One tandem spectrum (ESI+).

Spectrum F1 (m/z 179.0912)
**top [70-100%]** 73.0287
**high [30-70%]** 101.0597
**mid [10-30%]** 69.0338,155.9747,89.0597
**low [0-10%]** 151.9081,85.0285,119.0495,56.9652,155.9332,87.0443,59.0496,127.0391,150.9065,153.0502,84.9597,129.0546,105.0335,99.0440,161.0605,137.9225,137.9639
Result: C7H15O5+; most likely C7H14O5 as [M+H]+. No structure assigned. tR 0.5 min.
Peak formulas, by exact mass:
127.0391: C6H7O3+ (CH8O2 lost)
101.0597: C5H9O2+ (C2H6O3 lost)
89.0597: C4H9O2+ (C3H6O3 lost)
87.0443: C4H7O2+ (C3H8O3 lost)
85.0285: C4H5O2+ (C3H10O3 lost)
73.0287: C3H5O2+
69.0338: C4H5O+
59.0496: C3H7O+

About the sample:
Source given for the study: environmental samples
Instrument: Q Exactive
Preparation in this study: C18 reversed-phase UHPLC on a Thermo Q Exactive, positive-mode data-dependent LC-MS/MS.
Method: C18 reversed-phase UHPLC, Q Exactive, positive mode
Title: EMP 500 Metabolomics
Tags: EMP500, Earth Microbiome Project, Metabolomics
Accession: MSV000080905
